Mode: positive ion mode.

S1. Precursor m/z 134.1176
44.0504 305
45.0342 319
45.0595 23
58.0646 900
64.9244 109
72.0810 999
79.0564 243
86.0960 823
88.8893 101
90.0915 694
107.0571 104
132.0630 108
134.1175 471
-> Composition C6H16NO2+; not identified further. Likely class: Organonitrogen compounds. Elutes at 6.7 min.
Fragment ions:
134.1175: precursor
90.0915: C4H12NO+
86.0960: C5H12N+
72.0810: C4H10N+
58.0646: C3H8N+
45.0342: C2H5O+
44.0504: C2H6N+
Chance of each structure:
bis(2-hydroxyethyl)-dimethylazanium, C[N+](C)(CCO)CCO as [M]+: 0.25
diethyl-hydroxy-(2-hydroxyethyl)azanium, CC[N+](O)(CC)CCO as [M]+: 0.11
Ethyl diethanolamine, CCN(CCO)CCO as [M]+: 0.04
none of these: 0.60

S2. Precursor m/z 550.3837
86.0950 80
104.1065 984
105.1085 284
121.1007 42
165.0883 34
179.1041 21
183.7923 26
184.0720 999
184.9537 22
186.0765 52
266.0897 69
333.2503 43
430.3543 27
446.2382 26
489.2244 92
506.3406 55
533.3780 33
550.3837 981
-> [M+H]+ of LPC 20:1, C28H56NO7P (rule-based lipid annotation). Elutes at 6.7 min.
Fragment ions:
550.3837: precursor
184.0720: C9H12O4+•
121.1007: C9H13+
104.1065: C5H14NO+

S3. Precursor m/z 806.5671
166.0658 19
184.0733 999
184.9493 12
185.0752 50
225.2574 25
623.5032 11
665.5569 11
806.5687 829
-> Level 3: PC 38:6 | C46H80NO8P | [M+H]+. Elutes at 6.8 min.
Fragment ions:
806.5687: precursor
184.0733: C5H15NO4P+

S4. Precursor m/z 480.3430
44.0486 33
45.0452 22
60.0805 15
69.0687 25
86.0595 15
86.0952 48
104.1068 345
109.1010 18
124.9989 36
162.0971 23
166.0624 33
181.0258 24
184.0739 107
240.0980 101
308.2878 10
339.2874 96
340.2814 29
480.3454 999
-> Ion C24H51NO6P+, likely [M+H]+ of C24H50NO6P; structure open. Likely class: Glycerophospholipids. Elutes at 6.8 min.
Fragment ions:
480.3454: precursor
339.2874: C21H39O3+
240.0980: C8H19NO5P+
184.0739: C5H15NO4P+
181.0258: C5H10O5P+
166.0624: C5H13NO3P+
124.9989: C2H6O4P+
109.1010: C8H13+
104.1068: C5H14NO+
86.0595: C4H8NO+
60.0805: C3H10N+
44.0486: C2H6N+

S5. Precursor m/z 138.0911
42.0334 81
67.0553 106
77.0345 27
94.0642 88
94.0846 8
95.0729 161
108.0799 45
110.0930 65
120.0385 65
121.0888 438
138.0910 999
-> Composition C8H12NO+; not identified further. Elutes at 7.0 min.
Fragment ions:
138.0910: precursor
121.0888: C8H11N+•
108.0799: C7H10N+
94.0642: C6H8N+
42.0334: C2H4N+
Chance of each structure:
1-hydroxy-2,3,4-trimethylpyridin-1-ium, Cc1cc[n+](O)c(C)c1C as [M]+: 0.14
1-hydroxy-2,3,6-trimethylpyridin-1-ium, Cc1ccc(C)[n+](O)c1C as [M]+: 0.11
1-hydroxy-2,4,6-trimethylpyridin-1-ium, Cc1cc(C)[n+](O)c(C)c1 as [M]+: 0.10
1-hydroxy-3,4,5-trimethylpyridin-1-ium, Cc1c[n+](O)cc(C)c1C as [M]+: 0.09
2,4,5-trimethyl-1-oxidopyridin-1-ium, Cc1cc(C)[n+]([O-])cc1C as [M+H]+: 0.04
none of these: 0.52

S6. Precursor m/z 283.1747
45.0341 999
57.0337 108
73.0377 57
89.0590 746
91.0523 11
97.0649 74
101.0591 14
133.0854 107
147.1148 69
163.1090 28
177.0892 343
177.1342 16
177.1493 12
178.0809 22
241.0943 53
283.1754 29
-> [M+H]+ of C12H26O7: Hexaethylene glycol, OCCOCCOCCOCCOCCOCCO, or an isomer much like it. Likely class: Organooxygen compounds. Elutes at 7.0 min.
Fragment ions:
283.1754: precursor
133.0854: C6H13O3+
97.0649: C6H9O+
89.0590: C4H9O2+
57.0337: C3H5O+
45.0341: C2H5O+
Chance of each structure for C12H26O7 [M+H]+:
Hexaethylene glycol, OCCOCCOCCOCCOCCOCCO: 0.47
none of these: 0.53

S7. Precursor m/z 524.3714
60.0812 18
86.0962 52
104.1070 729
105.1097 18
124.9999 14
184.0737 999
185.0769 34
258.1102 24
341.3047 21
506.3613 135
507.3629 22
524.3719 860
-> Level 3: LPC 18:0 | C26H54NO7P | [M+H]+. Branching and the place of the chain on the backbone are not determined. Elutes at 7.0 min.
Fragment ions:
524.3719: precursor
506.3613: C26H53NO6P+
184.0737: C5H15NO4P+
104.1070: C5H14NO+
86.0962: C5H12N+

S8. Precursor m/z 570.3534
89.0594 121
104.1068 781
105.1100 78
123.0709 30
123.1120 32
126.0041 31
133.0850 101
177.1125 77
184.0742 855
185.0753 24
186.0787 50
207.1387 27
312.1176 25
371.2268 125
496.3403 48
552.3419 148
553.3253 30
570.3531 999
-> Fragments are those of a lysophosphatidylcholine. Mass fits LPC 22:5, C30H52NO7P, as [M+H]+. Elutes at 7.1 min.
Fragment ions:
570.3531: precursor
552.3419: C30H51NO6P+
104.1068: C5H14NO+

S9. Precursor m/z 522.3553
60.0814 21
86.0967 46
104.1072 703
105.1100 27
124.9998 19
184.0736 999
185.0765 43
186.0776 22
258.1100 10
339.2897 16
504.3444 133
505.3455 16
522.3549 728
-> Level 3: LPC 18:1 | C26H52NO7P | [M+H]+. Double-bond position and branching are not determined. Elutes at 7.1 min.
Fragment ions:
522.3549: precursor
504.3444: C26H51NO6P+
184.0736: C5H15NO4P+
104.1072: C5H14NO+
86.0967: C5H12N+

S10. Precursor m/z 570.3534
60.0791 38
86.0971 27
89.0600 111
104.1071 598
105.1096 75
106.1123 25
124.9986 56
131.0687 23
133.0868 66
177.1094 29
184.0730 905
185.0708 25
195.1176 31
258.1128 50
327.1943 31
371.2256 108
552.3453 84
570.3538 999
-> [M+H]+ of LPC 22:5, C30H52NO7P (rule-based lipid annotation). Double-bond position and branching are not determined. Elutes at 7.2 min.
Fragment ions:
570.3538: precursor
552.3453: C30H51NO6P+
258.1128: C15H16NO3+
184.0730: C5H15NO4P+
104.1071: C5H14NO+

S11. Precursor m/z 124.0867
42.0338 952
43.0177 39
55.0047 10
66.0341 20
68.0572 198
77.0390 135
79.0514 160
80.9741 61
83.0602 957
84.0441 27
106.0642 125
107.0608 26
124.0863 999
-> Composition C6H10N3+; not identified further. Elutes at 7.2 min.
Fragment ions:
124.0863: precursor
83.0602: C4H7N2+
42.0338: C2H4N+

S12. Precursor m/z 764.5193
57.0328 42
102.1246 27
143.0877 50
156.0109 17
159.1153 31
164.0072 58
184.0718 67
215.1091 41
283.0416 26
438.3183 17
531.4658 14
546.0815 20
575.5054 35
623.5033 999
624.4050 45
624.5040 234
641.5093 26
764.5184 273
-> Formula only (level 4): ion C43H75NO8P+; adduct uncertain. Elutes at 7.3 min.
Fragment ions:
764.5184: precursor
624.4050: C34H59NO7P+
623.5033: C41H67O4+
57.0328: C3H5O+

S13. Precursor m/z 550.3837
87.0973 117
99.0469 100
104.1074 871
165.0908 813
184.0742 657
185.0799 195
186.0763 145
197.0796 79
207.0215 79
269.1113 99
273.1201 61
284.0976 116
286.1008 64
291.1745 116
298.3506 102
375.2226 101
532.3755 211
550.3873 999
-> lysophosphatidylcholine; LPC 20:1; C28H56NO7P; [M+H]+. The chain is known only by its carbons and double bonds. Elutes at 7.3 min.
Fragment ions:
550.3873: precursor
532.3755: C28H55NO6P+
291.1745: C21H23O+
207.0215: C10H8O3P+
197.0796: C10H13O4+
186.0763: C8H12NO4+
165.0908: C10H13O2+
104.1074: C5H14NO+

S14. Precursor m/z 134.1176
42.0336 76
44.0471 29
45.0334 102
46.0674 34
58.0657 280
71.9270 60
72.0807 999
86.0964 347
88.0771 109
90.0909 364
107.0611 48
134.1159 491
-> Composition C6H16NO2+; not identified further. Likely class: Organonitrogen compounds. Elutes at 7.3 min.
Fragment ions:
134.1159: precursor
90.0909: C4H12NO+
86.0964: C5H12N+
72.0807: C4H10N+
58.0657: C3H8N+
45.0334: C2H5O+
42.0336: C2H4N+
Chance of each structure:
bis(2-hydroxyethyl)-dimethylazanium, C[N+](C)(CCO)CCO as [M]+: 0.25
diethyl-hydroxy-(2-hydroxyethyl)azanium, CC[N+](O)(CC)CCO as [M]+: 0.11
Ethyl diethanolamine, CCN(CCO)CCO as [M]+: 0.04
none of these: 0.60

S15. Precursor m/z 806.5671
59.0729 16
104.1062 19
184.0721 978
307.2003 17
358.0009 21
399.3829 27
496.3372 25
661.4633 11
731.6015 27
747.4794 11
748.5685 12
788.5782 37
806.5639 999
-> PC 38:6, C46H80NO8P, [M+H]+; phosphatidylcholine by its class-specific fragments. Only the total of carbons and double bonds is known. Elutes at 7.4 min.
Fragment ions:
806.5639: precursor
184.0721: C5H15NO4P+

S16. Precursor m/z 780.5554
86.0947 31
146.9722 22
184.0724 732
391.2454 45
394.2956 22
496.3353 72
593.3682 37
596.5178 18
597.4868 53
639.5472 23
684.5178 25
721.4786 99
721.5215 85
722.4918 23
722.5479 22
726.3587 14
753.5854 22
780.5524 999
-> Not annotated. Elutes at 7.5 min.

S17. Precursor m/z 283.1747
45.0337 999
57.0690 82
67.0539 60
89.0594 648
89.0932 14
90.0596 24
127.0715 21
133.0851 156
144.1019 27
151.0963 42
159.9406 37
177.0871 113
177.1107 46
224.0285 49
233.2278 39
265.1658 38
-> [M+H]+ of C12H26O7: Hexaethylene glycol, OCCOCCOCCOCCOCCOCCO, or an isomer much like it. Likely class: Organooxygen compounds. Elutes at 7.5 min.
Fragment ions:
151.0963: C6H15O4+
133.0851: C6H13O3+
89.0594: C4H9O2+
67.0539: C5H7+
57.0690: C4H9+
45.0337: C2H5O+
Chance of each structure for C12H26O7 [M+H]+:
Hexaethylene glycol, OCCOCCOCCOCCOCCOCCO: 0.47
none of these: 0.53

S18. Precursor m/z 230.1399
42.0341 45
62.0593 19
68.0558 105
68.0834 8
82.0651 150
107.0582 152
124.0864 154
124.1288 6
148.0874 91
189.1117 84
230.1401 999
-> Composition C12H16N5+; not identified further. Likely class: Diazines. Elutes at 7.6 min.
Fragment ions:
230.1401: precursor
148.0874: C8H10N3+
124.0864: C6H10N3+
82.0651: C5H8N+
42.0341: C2H4N+

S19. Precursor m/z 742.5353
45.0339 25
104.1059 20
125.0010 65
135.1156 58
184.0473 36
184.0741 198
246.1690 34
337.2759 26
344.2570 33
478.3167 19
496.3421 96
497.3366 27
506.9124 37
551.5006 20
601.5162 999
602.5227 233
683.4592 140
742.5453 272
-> Composition C41H77NO8P+; not identified further. Likely class: Glycerophospholipids. Elutes at 7.7 min.
Fragment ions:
742.5453: precursor
602.5227: C39H70O4+•
601.5162: C39H69O4+
184.0741: C5H15NO4P+

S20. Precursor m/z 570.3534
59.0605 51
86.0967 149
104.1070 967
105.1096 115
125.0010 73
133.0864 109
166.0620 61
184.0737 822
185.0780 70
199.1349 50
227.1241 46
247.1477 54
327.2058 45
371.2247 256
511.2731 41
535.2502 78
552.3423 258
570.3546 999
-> LPC 22:5, C30H52NO7P, [M+H]+; lysophosphatidylcholine by its class-specific fragments. Double-bond position and branching are not determined. Elutes at 7.9 min.
Fragment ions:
570.3546: precursor
552.3423: C30H51NO6P+
247.1477: C19H19+
184.0737: C5H15NO4P+
166.0620: C5H13NO3P+
104.1070: C5H14NO+
86.0967: C5H12N+

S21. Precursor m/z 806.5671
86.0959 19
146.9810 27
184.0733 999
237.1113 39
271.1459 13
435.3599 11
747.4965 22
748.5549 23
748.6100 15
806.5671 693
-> Ion C46H81NO8P+, likely [M+H]+ of C46H80NO8P; structure open. Likely class: Glycerophospholipids. Elutes at 8.0 min.
Fragment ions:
806.5671: precursor
184.0733: C5H15NO4P+

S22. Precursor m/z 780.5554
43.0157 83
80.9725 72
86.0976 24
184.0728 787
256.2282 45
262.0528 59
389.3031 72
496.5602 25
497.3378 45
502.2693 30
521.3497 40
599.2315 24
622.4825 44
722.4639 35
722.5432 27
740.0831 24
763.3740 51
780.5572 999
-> [M+H]+ of PC 36:5, C44H78NO8P (rule-based lipid annotation). Elutes at 8.1 min.
Fragment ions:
780.5572: precursor
622.4825: C33H69NO7P+
497.3378: C28H50O5P+
389.3031: C25H41O3+
256.2282: C15H30NO2+
184.0728: C5H15NO4P+

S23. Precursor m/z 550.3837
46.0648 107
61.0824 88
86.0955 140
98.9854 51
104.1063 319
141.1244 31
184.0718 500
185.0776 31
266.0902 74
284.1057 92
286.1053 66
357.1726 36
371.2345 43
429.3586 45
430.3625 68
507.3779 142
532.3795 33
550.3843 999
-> Lipid: LPC 20:1 (C28H56NO7P, [M+H]+). Elutes at 8.2 min.
Fragment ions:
550.3843: precursor
507.3779: C27H56O6P+
286.1053: C9H21NO7P+
184.0718: C9H12O4+•
104.1063: C5H14NO+
86.0955: C5H12N+
46.0648: C2H8N+

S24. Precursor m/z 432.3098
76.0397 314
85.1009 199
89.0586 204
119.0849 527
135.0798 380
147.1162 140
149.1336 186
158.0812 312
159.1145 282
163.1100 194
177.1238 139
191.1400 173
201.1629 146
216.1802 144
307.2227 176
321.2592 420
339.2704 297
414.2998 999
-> Composition C26H42NO4+; not identified further. Elutes at 8.4 min.
Fragment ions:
414.2998: C26H40NO3+
201.1629: C15H21+
158.0812: C7H12NO3+
147.1162: C11H15+
135.0798: C9H11O+
119.0849: C9H11+
85.1009: C6H13+
76.0397: C2H6NO2+

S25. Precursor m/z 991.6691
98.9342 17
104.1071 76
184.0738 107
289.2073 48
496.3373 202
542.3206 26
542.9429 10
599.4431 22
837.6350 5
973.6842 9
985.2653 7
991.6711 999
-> Composition C48H101N2O14P2+; not identified further. Likely class: Glycerophospholipids. Elutes at 8.4 min.
Fragment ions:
991.6711: precursor
184.0738: C5H15NO4P+
104.1071: C5H14NO+

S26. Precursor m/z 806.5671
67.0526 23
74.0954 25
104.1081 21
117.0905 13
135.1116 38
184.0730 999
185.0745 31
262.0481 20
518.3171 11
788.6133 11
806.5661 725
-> Level 3: PC 38:6 | C46H80NO8P | [M+H]+. Only the total of carbons and double bonds is known. Elutes at 8.5 min.
Fragment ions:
806.5661: precursor
184.0730: C5H15NO4P+

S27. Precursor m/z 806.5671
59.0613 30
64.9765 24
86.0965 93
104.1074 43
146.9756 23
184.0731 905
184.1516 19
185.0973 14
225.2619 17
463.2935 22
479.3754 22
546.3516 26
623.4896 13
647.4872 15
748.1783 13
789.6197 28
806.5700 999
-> Fragments are those of a phosphatidylcholine. Mass fits PC 38:6, C46H80NO8P, as [M+H]+. Elutes at 8.5 min.
Fragment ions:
806.5700: precursor
184.0731: C5H15NO4P+
104.1074: C5H14NO+
86.0965: C5H12N+

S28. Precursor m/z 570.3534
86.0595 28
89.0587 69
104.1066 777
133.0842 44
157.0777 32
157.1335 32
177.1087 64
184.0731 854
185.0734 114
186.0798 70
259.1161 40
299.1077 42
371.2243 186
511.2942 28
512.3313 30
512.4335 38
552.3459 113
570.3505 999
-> [M+H]+ of LPC 22:5, C30H52NO7P (rule-based lipid annotation). Double-bond position and branching are not determined. Elutes at 8.6 min.
Fragment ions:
570.3505: precursor
552.3459: C30H51NO6P+
184.0731: C5H15NO4P+
104.1066: C5H14NO+

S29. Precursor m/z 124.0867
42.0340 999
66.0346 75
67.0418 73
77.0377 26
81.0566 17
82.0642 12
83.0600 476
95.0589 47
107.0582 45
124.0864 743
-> Composition C6H10N3+; not identified further. Elutes at 8.6 min.
Fragment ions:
124.0864: precursor
83.0600: C4H7N2+
66.0346: C4H4N+
42.0340: C2H4N+

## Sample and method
Organism or sample type: Homo sapiens
Mass spectrometer: 6545 Q-TOF LC/MS
Sample: dose: 10 uL injection
Dataset: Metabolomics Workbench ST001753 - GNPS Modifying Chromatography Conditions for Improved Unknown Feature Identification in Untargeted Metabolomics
